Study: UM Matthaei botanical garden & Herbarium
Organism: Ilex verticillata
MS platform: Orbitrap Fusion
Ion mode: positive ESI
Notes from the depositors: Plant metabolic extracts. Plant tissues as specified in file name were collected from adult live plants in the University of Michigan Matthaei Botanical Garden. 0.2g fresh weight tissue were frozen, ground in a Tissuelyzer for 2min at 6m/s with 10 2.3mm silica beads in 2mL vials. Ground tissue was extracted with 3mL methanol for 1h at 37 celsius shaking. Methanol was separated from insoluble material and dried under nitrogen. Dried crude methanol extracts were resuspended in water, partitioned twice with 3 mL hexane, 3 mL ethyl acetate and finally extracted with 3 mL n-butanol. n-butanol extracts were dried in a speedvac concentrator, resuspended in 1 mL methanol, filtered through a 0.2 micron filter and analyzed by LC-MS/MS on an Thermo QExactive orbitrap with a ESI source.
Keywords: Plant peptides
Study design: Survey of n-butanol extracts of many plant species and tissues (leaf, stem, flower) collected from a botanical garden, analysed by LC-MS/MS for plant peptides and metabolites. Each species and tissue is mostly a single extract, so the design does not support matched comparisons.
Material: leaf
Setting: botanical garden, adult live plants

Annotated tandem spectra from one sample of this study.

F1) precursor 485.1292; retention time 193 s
85.029|4 C4H5O2+
123.044|36 C7H7O2+
139.039|100 C7H7O3+
159.029|5 C6H7O5+
165.054|11 C9H9O3+
179.034|8 C9H7O4+
273.075|28 C15H13O5+
291.086|13 C15H15O6+
303.086|5
334.852|3
Interpretation: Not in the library, but it fragments like Catechin 3-O-glucose (OCC1OC(OC2Cc3c(O)cc(O)cc3OC2c2ccc(O)c(O)c2)C(O)C(O)C1O) offset by +31.9898 = +O2. (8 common, 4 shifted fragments) Likely C21H24O13, observed as [M+H]+. Probably two more oxygens; the site is not known. Treat the relationship as a lead only.

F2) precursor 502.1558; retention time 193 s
123.044|30 C7H7O2+
139.039|100 C7H7O3+
159.029|6 C6H7O5+
165.055|8 C9H9O3+
179.034|6 C9H7O4+
273.075|49 C15H13O5+
291.086|28 C15H15O6+
334.909|7
423.159|5
431.097|5 C21H19O10+ loss of H9NO3
Interpretation: Likely formula C21H24O13 ([M+NH4]+, ion C21H28NO13+). Class: Flavonoids.

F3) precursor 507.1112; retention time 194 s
150.999|7 C5H4NaO4+
181.010|10 C6H6NaO5+
217.033|3 C6H10NaO7+
313.067|12 C15H14NaO6+
334.890|6
334.931|7
335.003|3
369.081|3
471.090|18
507.110|100 C21H24NaO13+ precursor
Interpretation: Composition C21H24NaO13+; not identified further.

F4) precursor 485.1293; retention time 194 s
85.029|4 C4H5O2+
123.044|39 C7H7O2+
139.039|100 C7H7O3+
151.039|4 C8H7O3+
159.028|6 C6H7O5+
165.055|11 C9H9O3+
179.034|8 C9H7O4+
273.075|28 C15H13O5+
291.086|14 C15H15O6+
297.059|4
Interpretation: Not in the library, but it fragments like Catechin 3-O-glucose (OCC1OC(OC2Cc3c(O)cc(O)cc3OC2c2ccc(O)c(O)c2)C(O)C(O)C1O) offset by +31.9898 = +O2. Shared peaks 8, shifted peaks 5. Formula C21H24O13, [M+H]+. Most simply two more oxygens, position undetermined. The scaffold is a hypothesis.

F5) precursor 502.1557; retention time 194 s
123.044|29 C7H7O2+
139.039|100 C7H7O3+
159.029|5 C6H7O5+
165.054|7 C9H9O3+
273.075|46 C15H13O5+
291.086|26 C15H15O6+
297.060|4
315.070|5 C13H15O9+
334.882|6
334.922|4
Interpretation: Likely formula C21H24O13 ([M+NH4]+, ion C21H28NO13+). Class: Flavonoids.

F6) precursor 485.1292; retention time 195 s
123.044|37 C7H7O2+
139.039|100 C7H7O3+
147.044|3 C9H7O2+
151.039|3 C8H7O3+
159.029|5 C6H7O5+
165.055|10 C9H9O3+
179.033|9 C9H7O4+
273.076|28 C15H13O5+
291.086|15 C15H15O6+
297.058|5
Interpretation: Level 3: related to the [M+H]+ ion of Catechin 3-O-glucose, OCC1OC(OC2Cc3c(O)cc(O)cc3OC2c2ccc(O)c(O)c2)C(O)C(O)C1O, with +O2 (+31.9898 Da). 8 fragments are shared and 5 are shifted. That gives C21H24O13 ([M+H]+). Likely change: two more oxygens. Treat the relationship as a lead only.

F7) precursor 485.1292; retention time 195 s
123.044|38 C7H7O2+
139.039|100 C7H7O3+
151.039|4 C8H7O3+
159.029|5 C6H7O5+
165.054|10 C9H9O3+
179.034|7 C9H7O4+
273.075|26 C15H13O5+
291.086|14 C15H15O6+
297.061|4
303.086|4
Interpretation: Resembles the [M+H]+ spectrum of Catechin 3-O-glucose (OCC1OC(OC2Cc3c(O)cc(O)cc3OC2c2ccc(O)c(O)c2)C(O)C(O)C1O, m/z 453.1391); the precursor differs by +O2. (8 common, 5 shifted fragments) That gives C21H24O13 ([M+H]+). Suggests two more oxygens. Treat the relationship as a lead only.

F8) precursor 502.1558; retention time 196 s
123.044|26 C7H7O2+
139.039|100 C7H7O3+
151.039|4
159.029|6 C6H7O5+
165.055|8 C9H9O3+
273.075|45 C15H13O5+
291.086|26 C15H15O6+
315.069|5
334.873|7
431.094|3
Interpretation: Likely formula C21H24O13 ([M+NH4]+, ion C21H28NO13+). Class: Flavonoids.

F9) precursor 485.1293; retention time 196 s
85.029|3 C4H5O2+
123.044|39 C7H7O2+
139.039|100 C7H7O3+
159.028|6 C6H7O5+
165.054|10 C9H9O3+
179.034|8 C9H7O4+
273.075|28 C15H13O5+
291.086|15 C15H15O6+
297.061|5
303.086|3
Interpretation: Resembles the [M+H]+ spectrum of Catechin 3-O-glucose (OCC1OC(OC2Cc3c(O)cc(O)cc3OC2c2ccc(O)c(O)c2)C(O)C(O)C1O, m/z 453.1391); the precursor differs by +O2. (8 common, 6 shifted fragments) Likely C21H24O13, observed as [M+H]+. Suggests two more oxygens. The scaffold is a hypothesis.

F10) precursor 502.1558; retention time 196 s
85.029|4 C4H5O2+
123.044|26 C7H7O2+
139.039|100 C7H7O3+
159.029|4 C6H7O5+
165.055|8 C9H9O3+
179.033|4 C9H7O4+
273.076|44 C15H13O5+
291.085|22 C15H15O6+
334.871|9
431.097|5 C21H19O10+ loss of H9NO3
Interpretation: Likely formula C21H24O13 ([M+NH4]+, ion C21H28NO13+). Class: Flavonoids.

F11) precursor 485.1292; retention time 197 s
85.029|4 C4H5O2+
123.044|36 C7H7O2+
139.039|100 C7H7O3+
151.039|3 C8H7O3+
159.028|5 C6H7O5+
165.054|9 C9H9O3+
179.033|8 C9H7O4+
273.075|28 C15H13O5+
291.085|14 C15H15O6+
297.059|4
Interpretation: Level 3: related to the [M+H]+ ion of Catechin 3-O-glucose, OCC1OC(OC2Cc3c(O)cc(O)cc3OC2c2ccc(O)c(O)c2)C(O)C(O)C1O, with +O2 (+31.9898 Da). (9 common, 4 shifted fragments) That gives C21H24O13 ([M+H]+). Suggests two more oxygens. Treat the relationship as a lead only.

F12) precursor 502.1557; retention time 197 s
123.044|31 C7H7O2+
139.039|100 C7H7O3+
151.039|4
159.028|5 C6H7O5+
165.055|9 C9H9O3+
273.075|45 C15H13O5+
291.085|25 C15H15O6+
297.061|4
334.875|7
431.097|5 C21H19O10+ loss of H9NO3
Interpretation: Likely formula C21H24O13 ([M+NH4]+, ion C21H28NO13+). Class: Flavonoids.

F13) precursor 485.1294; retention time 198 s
85.029|3 C4H5O2+
123.044|38 C7H7O2+
139.039|100 C7H7O3+
151.039|4 C8H7O3+
159.029|5 C6H7O5+
165.054|11 C9H9O3+
179.034|8 C9H7O4+
273.075|30 C15H13O5+
291.086|16 C15H15O6+
297.060|6
Interpretation: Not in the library, but it fragments like Catechin 3-O-glucose (OCC1OC(OC2Cc3c(O)cc(O)cc3OC2c2ccc(O)c(O)c2)C(O)C(O)C1O) offset by +31.9898 = +O2. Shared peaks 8, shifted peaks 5. That gives C21H24O13 ([M+H]+). Likely change: two more oxygens. The scaffold is a hypothesis.

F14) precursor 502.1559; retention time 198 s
123.044|34 C7H7O2+
139.039|100 C7H7O3+
159.029|6 C6H7O5+
165.055|5 C9H9O3+
179.034|4 C9H7O4+
273.075|44 C15H13O5+
291.086|26 C15H15O6+
297.058|4
315.072|5 C13H15O9+
431.097|4 C21H19O10+ loss of H9NO3
Interpretation: Likely formula C21H24O13 ([M+NH4]+, ion C21H28NO13+). Class: Flavonoids.

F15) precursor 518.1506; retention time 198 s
85.029|25 C4H5O2+
127.039|14 C6H7O3+
145.049|15 C6H9O4+
203.034|100 C11H7O4+
231.028|16 C12H7O5+
279.049|48 C13H11O7+
291.050|54 C14H11O7+
321.060|21 C15H13O8+
334.866|20
339.071|65 C15H15O9+
Interpretation: Likely formula C21H24O14 ([M+NH4]+, ion C21H28NO14+).

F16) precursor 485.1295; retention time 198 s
85.029|3 C4H5O2+
123.044|36 C7H7O2+
139.039|100 C7H7O3+
151.039|3 C8H7O3+
159.029|5 C6H7O5+
165.055|10 C9H9O3+
179.034|6 C9H7O4+
273.075|28 C15H13O5+
291.086|15 C15H15O6+
297.061|5
Interpretation: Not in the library, but it fragments like Catechin 3-O-glucose (OCC1OC(OC2Cc3c(O)cc(O)cc3OC2c2ccc(O)c(O)c2)C(O)C(O)C1O) offset by +31.9898 = +O2. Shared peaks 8, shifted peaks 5. Likely C21H24O13, observed as [M+H]+. Suggests two more oxygens. The scaffold is a hypothesis.

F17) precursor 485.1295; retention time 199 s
123.044|39 C7H7O2+
139.039|100 C7H7O3+
147.044|4 C9H7O2+
151.039|3 C8H7O3+
159.029|5 C6H7O5+
165.054|11 C9H9O3+
179.034|7 C9H7O4+
273.075|24 C15H13O5+
291.085|14 C15H15O6+
297.060|3
Interpretation: Level 3: related to the [M+H]+ ion of Catechin 3-O-glucose, OCC1OC(OC2Cc3c(O)cc(O)cc3OC2c2ccc(O)c(O)c2)C(O)C(O)C1O, with +O2 (+31.9898 Da). (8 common, 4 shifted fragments) So [M+H]+ of C21H24O13. Suggests two more oxygens. The formula is firmer than the structure.

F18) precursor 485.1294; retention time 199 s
85.029|4 C4H5O2+
123.044|39 C7H7O2+
139.039|100 C7H7O3+
147.044|4 C9H7O2+
151.039|4 C8H7O3+
165.054|10 C9H9O3+
179.034|7 C9H7O4+
273.075|30 C15H13O5+
291.086|13 C15H15O6+
297.060|3
Interpretation: Level 3: related to the [M+H]+ ion of Catechin 3-O-glucose, OCC1OC(OC2Cc3c(O)cc(O)cc3OC2c2ccc(O)c(O)c2)C(O)C(O)C1O, with +O2 (+31.9898 Da). (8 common, 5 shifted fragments) Likely C21H24O13, observed as [M+H]+. Most simply two more oxygens, position undetermined. The link is tentative.

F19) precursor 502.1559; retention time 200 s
123.044|26 C7H7O2+
139.039|100 C7H7O3+
159.029|5 C6H7O5+
165.055|6 C9H9O3+
179.034|6 C9H7O4+
273.075|42 C15H13O5+
273.103|4
291.086|26 C15H15O6+
431.098|5 C21H19O10+ loss of H9NO3
485.756|3
Interpretation: Likely formula C21H24O13 ([M+NH4]+, ion C21H28NO13+). Class: Flavonoids.

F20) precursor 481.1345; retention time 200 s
123.044|47 C7H7O2+
139.039|100 C7H7O3+
151.039|4
165.055|9 C9H9O3+
273.075|24 C15H13O5+
291.087|8 C15H15O6+
334.849|6
334.886|6
423.066|3
423.117|3
Interpretation: Likely formula C22H24O12 ([M+H]+, ion C22H25O12+). Class: Flavonoids.

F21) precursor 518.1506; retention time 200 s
85.029|20 C4H5O2+
127.039|10 C6H7O3+
145.049|11 C6H9O4+
203.034|100 C11H7O4+
231.028|10
261.039|14 C13H9O6+
279.050|44 C13H11O7+
291.050|55 C14H11O7+
321.060|15 C15H13O8+
339.071|66 C15H15O9+
Interpretation: Likely formula C21H24O14 ([M+NH4]+, ion C21H28NO14+).

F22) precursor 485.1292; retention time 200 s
85.029|3 C4H5O2+
123.044|32 C7H7O2+
139.039|100 C7H7O3+
159.029|5 C6H7O5+
165.054|9 C9H9O3+
179.034|6 C9H7O4+
273.075|25 C15H13O5+
291.085|13 C15H15O6+
297.060|4
303.087|4
Interpretation: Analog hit: Catechin 3-O-glucose | OCC1OC(OC2Cc3c(O)cc(O)cc3OC2c2ccc(O)c(O)c2)C(O)C(O)C1O | [M+H]+ | delta +31.9898 | +O2. (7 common, 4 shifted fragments) So [M+H]+ of C21H24O13. Suggests two more oxygens. The link is tentative.

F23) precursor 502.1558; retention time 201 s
123.044|31 C7H7O2+
139.039|100 C7H7O3+
159.029|5 C6H7O5+
165.054|8 C9H9O3+
179.034|4
273.076|46 C15H13O5+
291.086|24 C15H15O6+
297.060|6 C13H13O8+
315.070|4
431.096|5 C21H19O10+ loss of H9NO3
Interpretation: Likely formula C21H24O13 ([M+NH4]+, ion C21H28NO13+). Class: Flavonoids.

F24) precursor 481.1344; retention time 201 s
85.029|4 C4H5O2+
123.044|38 C7H7O2+
139.039|100 C7H7O3+
147.044|5 C9H7O2+
151.039|6 C8H7O3+
165.054|6 C9H9O3+
273.075|24
291.086|5 C15H15O6+
334.863|6
423.132|4
Interpretation: Likely formula C22H24O12 ([M+H]+, ion C22H25O12+). Class: Flavonoids.

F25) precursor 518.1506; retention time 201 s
85.029|26 C4H5O2+
127.039|14 C6H7O3+
145.049|15 C6H9O4+
203.033|100 C11H7O4+
231.029|11 C12H7O5+
261.039|15 C13H9O6+
279.050|42 C13H11O7+
291.049|49 C14H11O7+
321.060|16 C15H13O8+
339.070|60 C15H15O9+
Interpretation: Likely formula C21H24O14 ([M+NH4]+, ion C21H28NO14+).

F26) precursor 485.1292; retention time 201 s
85.029|5 C4H5O2+
123.044|38 C7H7O2+
139.039|100 C7H7O3+
159.028|5 C6H7O5+
165.055|10 C9H9O3+
179.033|7 C9H7O4+
273.075|29 C15H13O5+
291.086|16 C15H15O6+
297.059|3
334.860|4
Interpretation: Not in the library, but it fragments like Catechin 3-O-glucose (OCC1OC(OC2Cc3c(O)cc(O)cc3OC2c2ccc(O)c(O)c2)C(O)C(O)C1O) offset by +31.9898 = +O2. (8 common, 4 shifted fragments) So [M+H]+ of C21H24O13. Reads as two more oxygens. The scaffold is a hypothesis.

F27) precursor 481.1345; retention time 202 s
85.029|4 C4H5O2+
123.044|43 C7H7O2+
139.039|100 C7H7O3+
147.044|4 C9H7O2+
151.038|4
165.055|4 C9H9O3+
261.038|4
273.076|31 C15H13O5+
291.085|6
334.877|13
Interpretation: Likely formula C22H24O12 ([M+H]+, ion C22H25O12+). Class: Flavonoids.

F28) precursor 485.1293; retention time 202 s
85.029|4 C4H5O2+
123.044|34 C7H7O2+
139.039|100 C7H7O3+
159.029|4 C6H7O5+
165.054|9 C9H9O3+
179.034|6 C9H7O4+
261.039|3 C13H9O6+
273.075|27 C15H13O5+
291.086|16 C15H15O6+
297.061|5
Interpretation: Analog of Catechin 3-O-glucose (OCC1OC(OC2Cc3c(O)cc(O)cc3OC2c2ccc(O)c(O)c2)C(O)C(O)C1O); mass difference +31.9898, +O2. (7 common, 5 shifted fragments) Ion C21H25O13+, neutral C21H24O13. Most simply two more oxygens, position undetermined. The link is tentative.

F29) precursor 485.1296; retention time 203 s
123.044|29 C7H7O2+
139.039|100 C7H7O3+
151.039|4 C8H7O3+
159.029|6 C6H7O5+
165.054|8 C9H9O3+
179.034|6 C9H7O4+
273.075|28 C15H13O5+
291.086|15 C15H15O6+
297.060|3
334.871|4
Interpretation: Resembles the [M+H]+ spectrum of Catechin 3-O-glucose (OCC1OC(OC2Cc3c(O)cc(O)cc3OC2c2ccc(O)c(O)c2)C(O)C(O)C1O, m/z 453.1391); the precursor differs by +O2. (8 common, 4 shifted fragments) So [M+H]+ of C21H24O13. Most simply two more oxygens, position undetermined. The scaffold is a hypothesis.

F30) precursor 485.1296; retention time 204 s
123.044|37 C7H7O2+
139.039|100 C7H7O3+
147.044|5 C9H7O2+
165.055|10 C9H9O3+
179.034|10 C9H7O4+
261.038|4
273.075|27 C15H13O5+
291.086|14 C15H15O6+
297.060|6
303.088|3
Interpretation: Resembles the [M+H]+ spectrum of Catechin 3-O-glucose (OCC1OC(OC2Cc3c(O)cc(O)cc3OC2c2ccc(O)c(O)c2)C(O)C(O)C1O, m/z 453.1391); the precursor differs by +O2. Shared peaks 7, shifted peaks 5. So [M+H]+ of C21H24O13. Likely change: two more oxygens. The formula is firmer than the structure.

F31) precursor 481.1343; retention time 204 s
85.029|4 C4H5O2+
123.044|46 C7H7O2+
139.039|100 C7H7O3+
147.044|6 C9H7O2+
151.039|4
165.055|7 C9H9O3+
273.075|26 C15H13O5+
291.085|5
334.865|7
334.904|5
Interpretation: Likely formula C22H24O12 ([M+H]+, ion C22H25O12+). Class: Flavonoids.

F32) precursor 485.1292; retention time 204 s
85.029|4 C4H5O2+
123.044|37 C7H7O2+
139.039|100 C7H7O3+
147.044|3 C9H7O2+
159.028|4 C6H7O5+
165.054|7 C9H9O3+
179.034|9 C9H7O4+
273.075|30 C15H13O5+
291.086|14 C15H15O6+
297.060|4
Interpretation: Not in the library, but it fragments like Catechin 3-O-glucose (OCC1OC(OC2Cc3c(O)cc(O)cc3OC2c2ccc(O)c(O)c2)C(O)C(O)C1O) offset by +31.9898 = +O2. 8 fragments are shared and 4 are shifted. Formula C21H24O13, [M+H]+. Likely change: two more oxygens. The scaffold is a hypothesis.

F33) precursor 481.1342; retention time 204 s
123.044|42 C7H7O2+
139.039|100 C7H7O3+
151.039|5 C8H7O3+
165.054|7 C9H9O3+
173.045|4
179.034|4
273.075|31 C15H13O5+
291.086|7 C15H15O6+
334.888|6
423.077|4
Interpretation: Likely formula C22H24O12 ([M+H]+, ion C22H25O12+). Class: Flavonoids.

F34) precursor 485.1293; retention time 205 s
123.044|35 C7H7O2+
139.039|100 C7H7O3+
147.044|3 C9H7O2+
159.029|6 C6H7O5+
165.055|8 C9H9O3+
179.033|8 C9H7O4+
273.075|27 C15H13O5+
291.085|15
297.059|4
315.069|4
Interpretation: Level 3: related to the [M+H]+ ion of Catechin 3-O-glucose, OCC1OC(OC2Cc3c(O)cc(O)cc3OC2c2ccc(O)c(O)c2)C(O)C(O)C1O, with +O2 (+31.9898 Da). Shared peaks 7, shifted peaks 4. That gives C21H24O13 ([M+H]+). Suggests two more oxygens. The link is tentative.

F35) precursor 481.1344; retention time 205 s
123.044|48 C7H7O2+
139.039|100 C7H7O3+
147.043|3 C9H7O2+
151.039|5 C8H7O3+
165.055|9 C9H9O3+
173.044|5 C7H9O5+
179.034|5 C9H7O4+
273.076|26 C15H13O5+
291.086|8 C15H15O6+
413.086|3
Interpretation: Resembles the [M+H]+ spectrum of Catechin 3-O-glucose (OCC1OC(OC2Cc3c(O)cc(O)cc3OC2c2ccc(O)c(O)c2)C(O)C(O)C1O, m/z 453.1391); the precursor differs by +CO. 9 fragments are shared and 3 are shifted. That gives C22H24O12 ([M+H]+). The link is tentative.

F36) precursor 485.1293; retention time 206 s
85.029|4 C4H5O2+
123.044|42 C7H7O2+
139.039|100 C7H7O3+
147.044|4 C9H7O2+
159.028|4 C6H7O5+
165.055|10 C9H9O3+
179.034|9 C9H7O4+
273.076|24 C15H13O5+
291.085|15 C15H15O6+
297.059|6
Interpretation: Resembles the [M+H]+ spectrum of Catechin 3-O-glucose (OCC1OC(OC2Cc3c(O)cc(O)cc3OC2c2ccc(O)c(O)c2)C(O)C(O)C1O, m/z 453.1391); the precursor differs by +O2. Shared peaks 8, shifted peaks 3. That gives C21H24O13 ([M+H]+). Probably two more oxygens; the site is not known. The scaffold is a hypothesis.

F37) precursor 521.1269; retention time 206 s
151.000|13 C5H4NaO4+
181.011|24 C6H6NaO5+
295.057|9 C15H12NaO5+
313.067|12 C15H14NaO6+
334.841|9
334.882|12
471.091|50
489.102|8 C21H22NaO12+ loss of CH4O
503.117|12 C22H24NaO12+ loss of H2O
521.127|100 C22H26NaO13+ precursor
Interpretation: Ion formula probably C22H26NaO13+.

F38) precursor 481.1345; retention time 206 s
123.044|50 C7H7O2+
139.039|100 C7H7O3+
147.044|4 C9H7O2+
151.039|5 C8H7O3+
165.054|7 C9H9O3+
173.043|4
179.034|3 C9H7O4+
273.075|30 C15H13O5+
291.085|6 C15H15O6+
437.177|5
Interpretation: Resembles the [M+H]+ spectrum of Catechin 3-O-glucose (OCC1OC(OC2Cc3c(O)cc(O)cc3OC2c2ccc(O)c(O)c2)C(O)C(O)C1O, m/z 453.1391); the precursor differs by +CO. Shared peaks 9, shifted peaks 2. Ion C22H25O12+, neutral C22H24O12. Treat the relationship as a lead only.
